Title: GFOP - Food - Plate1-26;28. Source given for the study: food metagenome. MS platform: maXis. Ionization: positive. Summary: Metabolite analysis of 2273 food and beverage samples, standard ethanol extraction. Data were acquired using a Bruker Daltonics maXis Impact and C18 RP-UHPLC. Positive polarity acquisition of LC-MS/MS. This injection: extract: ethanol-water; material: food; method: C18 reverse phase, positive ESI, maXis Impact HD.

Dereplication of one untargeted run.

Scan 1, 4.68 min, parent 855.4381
strong (>30%): 247.169 [C16H23O2+] 435.326 [C30H43O2+] 453.336 [C30H45O3+] 481.331 [C31H45O4+] 482.334 499.342 [C31H47O5+]
medium (5-30%): 141.018 [C6H5O4+] 149.132 [C11H17+] 161.132 [C12H17+] 173.132 [C13H17+] 175.148 [C13H19+] 177.164 [C13H21+] 187.148 [C14H19+] 189.164 [C14H21+] 201.163 [C15H21+] 203.179 [C15H23+] 205.159 [C14H21O+] 207.174 [C14H23O+] 215.180 [C16H23+] 219.138 [C14H19O2+] 219.175 [C15H23O+] 221.154 [C14H21O2+] 233.154 [C15H21O2+] 235.170 245.154 248.172 375.306 393.315 [C28H41O+] 395.294 [C27H39O2+] 421.311 [C29H41O2+] 436.330 441.299 [C28H41O4+] 454.340 469.331 [C30H45O4+] 483.341 500.347
-> Likely formula C43H66O17 ([M+H]+, ion C43H67O17+). (p = 0.96).
Ranked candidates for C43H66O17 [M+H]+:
  COC(=O)C1(C)CCC2(C(=O)OC3OC(CO)C(O)C(O)C3O)CCC3(C)C(=CCC4C5(C)CCC(OC6OC(C(=O)O)C(O)C(O)C6O)C(C)(CO)C5CCC43C)C2C1 (in silico) (11%)
  not listed (89%)

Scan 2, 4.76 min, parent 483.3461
strong (>30%): 173.133 [C13H17+] 187.148 [C14H19+] 191.180 [C14H23+] 233.153 [C15H21O2+] 247.170 [C16H23O2+]
medium (5-30%): 95.083 107.085 [C8H11+] 109.100 [C8H13+] 121.102 133.101 [C10H13+] 135.116 [C10H15+] 137.133 [C10H17+] 145.048 145.099 147.117 [C11H15+] 149.133 [C11H17+] 159.116 [C12H15+] 161.131 163.148 [C12H19+] 171.118 175.147 185.134 188.150 189.163 [C14H21+] 201.163 [C15H21+] 203.180 [C15H23+] 205.195 [C15H25+] 207.177 215.179 [C16H23+] 217.192 219.137 [C14H19O2+] 245.154 [C16H21O2+] 377.319 [C28H41+] 437.344 481.328 483.351 [precursor]
-> Composition C31H47O4+; not identified further. Likely class: Prenol lipids. (p = 1.00)

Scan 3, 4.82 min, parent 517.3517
strong (>30%): 159.117 [C12H15+] 161.133 [C12H17+] 173.133 [C13H17+] 175.147 [C13H19+] 177.163 [C13H21+] 187.148 [C14H19+] 205.159 [C14H21O+] 235.170 [C15H23O2+] 247.168 [C16H23O2+]
medium (5-30%): 121.102 [C9H13+] 133.102 145.102 [C11H13+] 147.118 [C11H15+] 149.133 [C11H17+] 157.102 171.116 [C13H15+] 177.129 178.166 188.152 189.164 [C14H21+] 203.143 [C14H19O+] 206.162 207.138 [C13H19O2+] 207.175 [C14H23O+] 213.164 [C16H21+] 217.157 219.138 [C14H19O2+] 221.153 [C14H21O2+] 233.155 248.172 391.300 [C28H39O+] 409.309 [C28H41O2+] 425.305 [C28H41O3+ (C3H8O3 lost)] 451.322 469.331 [C30H45O4+ (CH4O2 lost)] 479.315
-> Likely formula C31H48O6 ([M+H]+, ion C31H49O6+). (p = 0.92).
Ranked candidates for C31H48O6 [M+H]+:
  phytolaccagenic acid, COC(=O)C1(C)CCC2(C(=O)O)CCC3(C)C(=CCC4C5(C)CCC(O)C(C)(CO)C5CCC43C)C2C1 (26%)
  COC(=O)C1(C)C(O)CCC2(C)C1CCC1(C)C2CC=C2C3CC(C)(CO)CCC3(C(=O)O)CCC21C (5%)
  not listed (69%)

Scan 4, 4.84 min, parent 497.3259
strong (>30%): 147.117 [C11H15+] 159.117 [C12H15+] 161.132 [C12H17+] 171.116 [C13H15+] 173.132 [C13H17+] 187.149 [C14H19+] 189.164 [C14H21+] 233.153 [C15H21O2+] 391.300 [C28H39O+] 451.320 [C30H43O3+ (CH2O2 lost)]
medium (5-30%): 95.087 107.085 [C8H11+] 119.086 [C9H11+] 121.103 133.102 [C10H13+] 145.101 [C11H13+] 149.134 174.135 175.147 177.164 [C13H21+] 185.133 199.147 [C15H19+] 201.163 [C15H21+] 205.158 [C14H21O+] 207.176 215.179 [C16H23+] 217.155 219.138 [C14H19O2+] 231.136 245.156 247.168 [C16H23O2+] 265.199 392.303 433.310 [C30H41O2+ (CH2O2 + H2O lost)] 437.303 [C29H41O3+ (C2H4O2 lost)] 452.321
-> Composition C31H45O5+; not identified further. (p = 0.95)

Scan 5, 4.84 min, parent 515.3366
strong (>30%): 147.117 [C11H15+] 159.116 161.132 [C12H17+] 173.132 [C13H17+] 175.148 [C13H19+] 177.163 [C13H21+] 187.147 [C14H19+] 189.163 [C14H21+] 205.158 [C14H21O+] 235.169 [C15H23O2+] 247.169 [C16H23O2+]
medium (5-30%): 121.102 [C9H13+] 133.099 135.118 145.102 149.134 163.148 [C12H19+] 171.116 [C13H15+] 177.128 [C12H17O+] 185.132 [C14H17+] 188.152 199.149 [C15H19+] 203.145 207.140 207.171 217.159 [C15H21O+] 219.138 [C14H19O2+] 221.153 [C14H21O2+] 233.154 234.156 248.172 391.297 409.310 [C28H41O2+] 433.307 451.320 [C30H43O3+ (CH2O2 + H2O lost)] 469.333
-> Composition C31H47O6+; not identified further. (p = 0.92)

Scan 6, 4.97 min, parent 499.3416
strong (>30%): 147.116 [C11H15+] 149.133 [C11H17+] 159.117 [C12H15+] 161.132 [C12H17+] 173.132 [C13H17+] 187.148 [C14H19+] 189.163 [C14H21+] 201.163 [C15H21+] 207.174 233.152 247.168 [C16H23O2+]
medium (5-30%): 95.086 [C7H11+] 107.085 [C8H11+] 109.101 [C8H13+] 111.082 119.086 121.100 [C9H13+] 133.102 [C10H13+] 145.101 [C11H13+] 163.149 [C12H19+] 171.117 [C13H15+] 174.136 175.146 177.164 [C13H21+] 185.132 [C14H17+] 188.151 203.179 [C15H23+] 205.158 [C14H21O+] 215.179 219.139 219.175 245.152 393.314 394.318 453.336 [C30H45O3+ (CH2O2 lost)] 454.339
-> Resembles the [M+H-H2O]+ spectrum of arjunic acid (CC1(C)CCC2(C(=O)O)CCC3(C)C(=CCC4C5(C)CC(O)C(O)C(C)(C)C5CCC43C)C2C1O, m/z 471.3469); the precursor differs by +CO. That gives C31H47O5+. The formula is firmer than the structure.

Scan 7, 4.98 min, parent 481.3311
strong (>30%): 159.116 [C12H15+] 161.132 [C12H17+] 173.133 [C13H17+] 187.147 [C14H19+] 189.163 [C14H21+] 191.179 [C14H23+] 215.179 [C16H23+] 233.154 [C15H21O2+] 247.169 [C16H23O2+] 435.325 [C30H43O2+ (CH2O2 lost)]
medium (5-30%): 105.070 [C8H9+] 107.085 [C8H11+] 119.086 [C9H11+] 121.102 131.085 [C10H11+] 133.101 [C10H13+] 135.117 [C10H15+] 145.102 [C11H13+] 147.116 [C11H15+] 149.133 [C11H17+] 163.147 171.116 [C13H15+] 174.138 175.148 [C13H19+] 185.131 188.152 190.165 201.165 203.180 [C15H23+] 216.184 245.155 375.303 [C28H39+] 421.312 436.331 437.343 481.331 [precursor]
-> Composition C31H45O4+; not identified further. (p = 0.98)

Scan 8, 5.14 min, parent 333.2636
strong (>30%): 81.070 [C6H9+] 93.070 [C7H9+] 95.086 [C7H11+] 107.086 [C8H11+] 109.101 [C8H13+] 121.101 [C9H13+] 123.116 [C9H15+] 135.116 [C10H15+] 147.115 149.060 149.132 [C11H17+] 161.132 [C12H17+] 261.221 [C18H29O+ (H8O4 lost)] 279.232 [C18H31O2+ (3 H2O lost)]
medium (5-30%): 67.054 [C5H7+] 79.054 [C6H7+] 83.084 [C6H11+] 97.101 [C7H13+] 105.036 105.071 111.081 [C7H11O+] 119.085 [C9H11+] 131.084 133.100 [C10H13+] 137.134 139.110 145.102 153.126 155.105 159.118 163.148 [C12H19+] 173.131 195.140 209.154 243.213 280.232
-> Likely formula C18H36O5 ([M+H]+, ion C18H37O5+). Likely class: Fatty Acyls. (p = 0.95)

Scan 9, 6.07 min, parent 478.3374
strong (>30%): 204.086 [C8H14NO5+] 206.103 [C8H16NO5+] 442.315 [C24H44NO6+ (2 H2O lost)] 460.325 [C24H46NO7+ (H2O lost)] 461.330
medium (5-30%): 81.071 86.061 [C4H8NO+] 95.087 127.040 [C6H7O3+] 144.067 152.068 168.066 [C8H10NO3+] 170.079 176.088 186.079 188.093 191.021 207.108 218.103 [C9H16NO5+] 280.266 298.277 304.266 316.281 322.280 340.285 [C20H38NO3+] 341.290 353.198 365.292 371.211 382.293 [C22H40NO4+ (C2H8O4 lost)] 394.299 406.290 424.306 [C24H42NO5+ (3 H2O lost)] 425.315 443.315 478.336 [precursor]
-> Likely formula C24H47NO8 ([M+H]+, ion C24H48NO8+). (p = 0.94)

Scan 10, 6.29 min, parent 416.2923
strong (>30%): 119.085 [C9H11+] 156.077 [C6H10N3O2+]
medium (5-30%): 107.086 [C8H11+] 110.070 120.088 133.065 [C9H9O+] 135.081 [C9H11O+] 416.291 [precursor]
-> Likely formula C24H37N3O3 ([M+H]+, ion C24H38N3O3+). Likely class: Carboxylic acids and derivatives. (p = 0.94)

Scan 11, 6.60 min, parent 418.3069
strong (>30%): 110.071 [C5H8N3+] 156.077 [C6H10N3O2+]
medium (5-30%): 111.072 157.079 418.305 [precursor]
weak (<5%): 95.060 133.066
-> Likely formula C24H39N3O3 ([M+H]+, ion C24H40N3O3+). (p = 0.99)

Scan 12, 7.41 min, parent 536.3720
strong (>30%): 184.073 [C5H15NO4P+]
medium (5-30%): 104.108 [C5H14NO+] 185.077 536.371 [precursor]
weak (<5%): 86.097 [C5H12N+] 125.001 258.109 353.309 449.195 467.212 518.360 [C27H53NO6P+ (H2O lost)]
-> lysophosphatidylcholine; LPC 19:1; C27H54NO7P; [M+H]+.

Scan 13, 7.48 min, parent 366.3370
strong (>30%): 307.263 [C20H35O2+ (C3H9N lost)]
medium (5-30%): 95.085 [C7H11+] 109.101 [C8H13+] 308.266 366.337 [precursor]
weak (<5%): 81.070 [C6H9+] 121.101 309.269
-> Likely formula C23H44NO2 ([M]+, ion C23H44NO2+). (p = 0.91)

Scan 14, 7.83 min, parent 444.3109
strong (>30%): 136.075 [C8H10NO+] 165.054 [C9H9O3+] 182.081 [C9H12NO3+]
medium (5-30%): 119.050 [C8H7O+] 123.045 [C7H7O2+] 137.078 147.043 [C9H7O2+] 166.056
weak (<5%): 95.086 [C7H11+] 135.116 183.084
-> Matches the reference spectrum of FA 18:2 amide of tyrosine: C27H41NO4, ion [M+H]+.

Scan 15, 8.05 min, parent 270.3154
strong (>30%): 270.315 [precursor]
medium (5-30%): 85.101 [C6H13+]
weak (<5%): 71.087
-> Composition C18H40N+; not identified further. (p = 1.00)

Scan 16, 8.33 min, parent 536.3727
strong (>30%): 395.352 [C25H47O3+] 396.356
medium (5-30%): 155.010 [C3H8O5P+] 321.316 [C22H41O+] 363.177 364.358 [C24H46NO+] 365.366 497.282
weak (<5%): 82.074 98.987
-> Lipid: LPE 22:1 (C27H54NO7P, [M+H]+).

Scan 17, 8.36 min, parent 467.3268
strong (>30%): 159.092 [C10H11N2+] 188.070 [C11H10NO2+]
medium (5-30%): 130.065 [C9H8N+] 146.060 [C9H8NO+] 189.072 205.097 [C11H13N2O2+]
weak (<5%): 132.080 144.082 [C10H10N+] 170.063 421.323
-> Lipid FA 18:2 amide of tryptophan (C29H42N2O3, [M+H]+), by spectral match.

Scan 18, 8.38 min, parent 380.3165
strong (>30%): 72.081 [C4H10N+] 118.085 [C5H12NO2+]
medium (5-30%): 67.055 81.072 91.054 [C7H7+] 93.071 [C7H9+] 95.085 [C7H11+] 107.086 [C8H11+] 109.100 [C8H13+] 119.090 121.101 [C9H13+] 133.100 [C10H13+] 147.114 149.133 [C11H17+] 161.131 [C12H17+] 263.235
weak (<5%): 73.085 79.056 105.070 [C8H9+] 123.118 163.147 [C12H19+] 175.146 334.306
-> Likely formula C23H41NO3 ([M+H]+, ion C23H42NO3+). Likely class: Carboxylic acids and derivatives. (p = 0.93)
